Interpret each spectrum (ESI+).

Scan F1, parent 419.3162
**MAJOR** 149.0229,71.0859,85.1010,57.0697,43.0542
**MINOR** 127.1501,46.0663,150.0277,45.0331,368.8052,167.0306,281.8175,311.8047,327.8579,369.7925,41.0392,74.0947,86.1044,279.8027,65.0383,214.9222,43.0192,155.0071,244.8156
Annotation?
[M+H]+, C26H42O4, CC(CCOC(=O)c1ccccc1C(=O)OCCC(C)CC(C)(C)C)CC(C)(C)C, Bis(3,5,5-trimethylhexyl) phthalate [level 2] Stereochemistry is not determined. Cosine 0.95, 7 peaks.
Annotated peaks: 43.0542 C3H7+; 57.0697 C4H9+; 71.0859 C5H11+; 85.1010 C6H13+; 149.0229 C8H5O3+

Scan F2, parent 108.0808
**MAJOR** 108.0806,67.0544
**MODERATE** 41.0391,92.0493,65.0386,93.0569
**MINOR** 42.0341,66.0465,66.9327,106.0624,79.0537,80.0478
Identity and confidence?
Level 2: 2,6-Dimethylpyridine | C7H9N | [M+H]+ | Cc1cccc(C)n1. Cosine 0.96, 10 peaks.
Annotated peaks: 41.0391 C3H5+ (C4H5N lost); 42.0341 C2H4N+ (C5H6 lost); 65.0386 C5H5+ (C2H5N lost); 67.0544 C5H7+ (C2H3N lost); 79.0537 C6H7+ (CH3N lost); 92.0493 C6H6N+ (CH4 lost); 93.0569 C6H7N+•; 108.0806 precursor

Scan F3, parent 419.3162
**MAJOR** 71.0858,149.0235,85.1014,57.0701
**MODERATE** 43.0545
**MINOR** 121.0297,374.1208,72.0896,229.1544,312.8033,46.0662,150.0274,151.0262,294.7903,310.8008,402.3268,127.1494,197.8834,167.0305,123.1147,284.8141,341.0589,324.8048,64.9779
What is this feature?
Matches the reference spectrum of Bis(3,5,5-trimethylhexyl) phthalate. Formula C26H42O4, ion [M+H]+, structure CC(CCOC(=O)c1ccccc1C(=O)OCCC(C)CC(C)(C)C)CC(C)(C)C. No standard was run, so an isomer is possible. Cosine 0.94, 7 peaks.
Annotated peaks: 43.0545 C3H7+; 57.0701 C4H9+; 71.0858 C5H11+; 85.1014 C6H13+; 149.0235 C8H5O3+

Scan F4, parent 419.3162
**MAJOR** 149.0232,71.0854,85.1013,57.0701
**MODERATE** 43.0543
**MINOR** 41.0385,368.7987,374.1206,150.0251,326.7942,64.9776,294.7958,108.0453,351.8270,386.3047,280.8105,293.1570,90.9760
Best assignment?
C26H42O4, seen as [M+H]+. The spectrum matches Bis(3,5,5-trimethylhexyl) phthalate, CC(CCOC(=O)c1ccccc1C(=O)OCCC(C)CC(C)(C)C)CC(C)(C)C (MSI level 2). Alternative with the same formula: Maxacalcitol (C=C1C(=CC=C2CCCC3(C)C2CCC3C(C)OCCC(C)(C)O)CC(O)CC1O). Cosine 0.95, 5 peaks.
Annotated peaks: 43.0543 C3H7+; 57.0701 C4H9+; 71.0854 C5H11+; 85.1013 C6H13+; 149.0232 C8H5O3+

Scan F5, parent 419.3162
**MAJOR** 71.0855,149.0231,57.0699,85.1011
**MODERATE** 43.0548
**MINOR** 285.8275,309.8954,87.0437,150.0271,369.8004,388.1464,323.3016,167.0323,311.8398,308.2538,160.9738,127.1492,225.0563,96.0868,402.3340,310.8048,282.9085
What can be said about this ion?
[M+H]+, C26H42O4, CC(CCOC(=O)c1ccccc1C(=O)OCCC(C)CC(C)(C)C)CC(C)(C)C, Bis(3,5,5-trimethylhexyl) phthalate [level 2] Regioisomers cannot be ruled out by MS2. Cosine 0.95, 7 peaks.
Annotated peaks: 43.0548 C3H7+; 57.0699 C4H9+; 71.0855 C5H11+; 85.1011 C6H13+; 149.0231 C8H5O3+

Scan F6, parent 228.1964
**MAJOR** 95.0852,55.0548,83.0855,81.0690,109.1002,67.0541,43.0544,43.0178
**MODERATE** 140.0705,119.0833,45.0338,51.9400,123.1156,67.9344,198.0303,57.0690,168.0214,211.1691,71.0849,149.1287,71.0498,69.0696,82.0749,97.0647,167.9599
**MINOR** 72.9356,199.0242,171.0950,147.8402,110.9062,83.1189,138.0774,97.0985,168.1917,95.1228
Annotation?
Composition C13H26NO2+; not identified further.
Annotated peaks: 43.0178 C2H3O+ (C11H23NO lost); 43.0544 C3H7+ (C10H19NO2 lost); 45.0338 C2H5O+ (C11H21NO lost); 55.0548 C4H7+ (C9H19NO2 lost); 57.0690 C4H9+ (C9H17NO2 lost); 67.0541 C5H7+ (C8H19NO2 lost); 69.0696 C5H9+ (C8H17NO2 lost); 71.0498 C4H7O+ (C9H19NO lost); 71.0849 C5H11+ (C8H15NO2 lost); 81.0690 C6H9+ (C7H17NO2 lost); 83.0855 C6H11+ (C7H15NO2 lost); 95.0852 C7H11+ (C6H15NO2 lost); 97.0647 C6H9O+ (C7H17NO lost); 109.1002 C8H13+ (C5H13NO2 lost); 211.1691 C13H23O2+ (NH3 lost)

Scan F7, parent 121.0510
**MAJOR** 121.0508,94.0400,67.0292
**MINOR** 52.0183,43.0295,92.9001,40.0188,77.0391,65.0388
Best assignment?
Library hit: Purine; C5H4N4; [M+H]+; c1ncc2nc[nH]c2n1. Stereochemistry is not determined. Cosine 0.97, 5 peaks.
Annotated peaks: 40.0188 C2H2N+ (C3H3N3 lost); 52.0183 C3H2N+ (C2H3N3 lost); 67.0292 C3H3N2+ (C2H2N2 lost); 94.0400 C4H4N3+ (HCN lost); 121.0508 precursor

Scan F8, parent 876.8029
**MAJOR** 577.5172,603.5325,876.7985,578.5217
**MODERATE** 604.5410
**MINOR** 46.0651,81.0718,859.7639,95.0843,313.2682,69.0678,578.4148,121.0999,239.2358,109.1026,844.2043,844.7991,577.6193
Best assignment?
Lipid: TG 52:2 (C55H102O6, [M+NH4]+).
Annotated peaks: 577.5172 C37H69O4+; 603.5325 C39H71O4+; 604.5410 C39H72O4+•; 876.7985 precursor

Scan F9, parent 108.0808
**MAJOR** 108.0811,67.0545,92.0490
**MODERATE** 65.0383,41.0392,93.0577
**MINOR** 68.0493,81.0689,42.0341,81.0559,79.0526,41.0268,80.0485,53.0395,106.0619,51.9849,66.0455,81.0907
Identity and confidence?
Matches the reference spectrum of 2,6-Dimethylpyridine. Formula C7H9N, ion [M+H]+, structure Cc1cccc(C)n1. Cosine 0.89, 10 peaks.
Annotated peaks: 41.0392 C3H5+ (C4H5N lost); 42.0341 C2H4N+ (C5H6 lost); 65.0383 C5H5+ (C2H5N lost); 67.0545 C5H7+ (C2H3N lost); 80.0485 C5H6N+ (C2H4 lost); 92.0490 C6H6N+ (CH4 lost); 93.0577 C6H7N+•; 108.0811 precursor

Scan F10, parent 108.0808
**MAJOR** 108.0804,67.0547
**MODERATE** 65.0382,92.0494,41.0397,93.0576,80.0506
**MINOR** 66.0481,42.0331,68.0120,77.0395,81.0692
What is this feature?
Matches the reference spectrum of 2,6-Dimethylpyridine. Formula C7H9N, ion [M+H]+, structure Cc1cccc(C)n1. Stereochemistry is not determined. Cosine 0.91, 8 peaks.
Annotated peaks: 42.0331 C2H4N+ (C5H6 lost); 65.0382 C5H5+ (C2H5N lost); 67.0547 C5H7+ (C2H3N lost); 92.0494 C6H6N+ (CH4 lost); 93.0576 C6H7N+•; 108.0804 precursor

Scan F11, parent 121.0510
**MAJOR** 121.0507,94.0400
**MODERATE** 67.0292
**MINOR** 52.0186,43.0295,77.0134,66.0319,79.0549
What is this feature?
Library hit: Purine; C5H4N4; [M+H]+; n1cncc2nc[nH]c12. Regioisomers cannot be ruled out by MS2. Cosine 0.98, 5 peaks.
Annotated peaks: 52.0186 C3H2N+ (C2H3N3 lost); 67.0292 C3H3N2+ (C2H2N2 lost); 77.0134 C4HN2+ (CH4N2 lost); 94.0400 C4H4N3+ (HCN lost); 121.0507 precursor

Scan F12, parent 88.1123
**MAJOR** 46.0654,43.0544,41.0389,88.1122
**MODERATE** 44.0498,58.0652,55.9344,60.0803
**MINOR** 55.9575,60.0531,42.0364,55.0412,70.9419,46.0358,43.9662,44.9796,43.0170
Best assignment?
C5H14N+; most likely C5H13N as [M+H]+. No structure assigned.
Annotated peaks: 41.0389 C3H5+ (C2H9N lost); 43.0544 C3H7+ (C2H7N lost); 44.0498 C2H6N+ (C3H8 lost); 46.0654 C2H8N+ (C3H6 lost); 58.0652 C3H8N+ (C2H6 lost); 60.0803 C3H10N+ (C2H4 lost); 88.1122 precursor
Structure candidates for C5H13N [M+H]+, most likely first: 0.16 N-ethylpropan-1-amine, CCCNCC; 0.08 N,N-dimethylpropan-1-amine, CCCN(C)C; 0.04 N-ethylpropan-2-amine, CCNC(C)C; 0.03 methanidyl-methyl-propan-2-ylazanium, [CH2-][NH+](C)C(C)C; 0.69 none of these

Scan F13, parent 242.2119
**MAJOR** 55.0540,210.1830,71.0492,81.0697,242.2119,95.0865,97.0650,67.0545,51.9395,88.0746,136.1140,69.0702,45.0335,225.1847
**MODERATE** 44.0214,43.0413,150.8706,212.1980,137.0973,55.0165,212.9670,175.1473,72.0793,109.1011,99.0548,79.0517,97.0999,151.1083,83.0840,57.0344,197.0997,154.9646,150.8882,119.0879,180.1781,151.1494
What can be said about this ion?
Composition C14H28NO2+; not identified further.
Annotated peaks: 45.0335 C2H5O+ (C12H23NO lost); 55.0540 C4H7+ (C10H21NO2 lost); 57.0344 C3H5O+ (C11H23NO lost); 67.0545 C5H7+ (C9H21NO2 lost); 69.0702 C5H9+ (C9H19NO2 lost); 71.0492 C4H7O+ (C10H21NO lost); 81.0697 C6H9+ (C8H19NO2 lost); 88.0746 C4H10NO+ (C10H18O lost); 97.0650 C6H9O+ (C8H19NO lost); 109.1011 C8H13+ (C6H15NO2 lost); 175.1473 C13H19+ (CH9NO2 lost); 225.1847 C14H25O2+ (NH3 lost); 242.2119 precursor

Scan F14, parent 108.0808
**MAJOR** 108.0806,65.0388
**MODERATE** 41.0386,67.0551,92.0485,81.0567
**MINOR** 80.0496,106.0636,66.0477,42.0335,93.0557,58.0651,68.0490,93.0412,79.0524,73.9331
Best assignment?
2,6-Dimethylpyridine, C7H9N, [M+H]+, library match (level 2). SMILES Cc1cccc(C)n1. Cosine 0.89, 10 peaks.
Annotated peaks: 41.0386 C3H5+ (C4H5N lost); 42.0335 C2H4N+ (C5H6 lost); 65.0388 C5H5+ (C2H5N lost); 67.0551 C5H7+ (C2H3N lost); 80.0496 C5H6N+ (C2H4 lost); 92.0485 C6H6N+ (CH4 lost); 108.0806 precursor

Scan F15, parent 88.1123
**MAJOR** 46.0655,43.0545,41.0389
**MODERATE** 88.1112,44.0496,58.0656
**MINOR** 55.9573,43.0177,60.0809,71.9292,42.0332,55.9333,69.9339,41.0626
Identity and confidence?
Best ion formula, uncertain: C5H14N+. Likely class: Organonitrogen compounds.
Annotated peaks: 41.0389 C3H5+ (C2H9N lost); 43.0545 C3H7+ (C2H7N lost); 44.0496 C2H6N+ (C3H8 lost); 46.0655 C2H8N+ (C3H6 lost); 58.0656 C3H8N+ (C2H6 lost); 88.1112 precursor

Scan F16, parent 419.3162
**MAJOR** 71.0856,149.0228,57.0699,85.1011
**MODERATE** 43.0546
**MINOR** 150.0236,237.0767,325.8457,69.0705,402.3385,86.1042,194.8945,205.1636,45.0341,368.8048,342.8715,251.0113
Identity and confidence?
Neutral formula C26H42O4 ([M+H]+); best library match Bis(3,5,5-trimethylhexyl) phthalate, SMILES CC(CCOC(=O)c1ccccc1C(=O)OCCC(C)CC(C)(C)C)CC(C)(C)C. Alternative with the same formula: Maxacalcitol (C=C1C(=CC=C2CCCC3(C)C2CCC3C(C)OCCC(C)(C)O)CC(O)CC1O). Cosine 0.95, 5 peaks.
Annotated peaks: 43.0546 C3H7+; 57.0699 C4H9+; 71.0856 C5H11+; 85.1011 C6H13+; 149.0228 C8H5O3+

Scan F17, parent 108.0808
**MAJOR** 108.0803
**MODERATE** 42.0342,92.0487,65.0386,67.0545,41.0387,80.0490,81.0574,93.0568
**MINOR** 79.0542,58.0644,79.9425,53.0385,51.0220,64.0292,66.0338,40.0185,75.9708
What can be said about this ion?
Composition C7H10N+; not identified further. Likely class: Pyridines and derivatives.
Annotated peaks: 40.0185 C2H2N+ (C5H8 lost); 41.0387 C3H5+ (C4H5N lost); 42.0342 C2H4N+ (C5H6 lost); 51.0220 C4H3+ (C3H7N lost); 53.0385 C4H5+ (C3H5N lost); 58.0644 C3H8N+ (C4H2 lost); 65.0386 C5H5+ (C2H5N lost); 66.0338 C4H4N+ (C3H6 lost); 67.0545 C5H7+ (C2H3N lost); 79.0542 C6H7+ (CH3N lost); 80.0490 C5H6N+ (C2H4 lost); 92.0487 C6H6N+ (CH4 lost); 93.0568 C6H7N+•; 108.0803 precursor

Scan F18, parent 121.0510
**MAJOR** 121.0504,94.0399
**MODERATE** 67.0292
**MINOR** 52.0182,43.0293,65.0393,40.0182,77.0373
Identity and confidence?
Putatively Purine (C5H4N4, [M+H]+): c1ncc2nc[nH]c2n1 Isomers are not excluded. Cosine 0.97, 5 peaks.
Annotated peaks: 40.0182 C2H2N+ (C3H3N3 lost); 52.0182 C3H2N+ (C2H3N3 lost); 67.0292 C3H3N2+ (C2H2N2 lost); 94.0399 C4H4N3+ (HCN lost); 121.0504 precursor

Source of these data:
Organism or sample type: Homo sapiens
Acquired on: 6545 Q-TOF LC/MS
Dose: 15 uL injection
Project: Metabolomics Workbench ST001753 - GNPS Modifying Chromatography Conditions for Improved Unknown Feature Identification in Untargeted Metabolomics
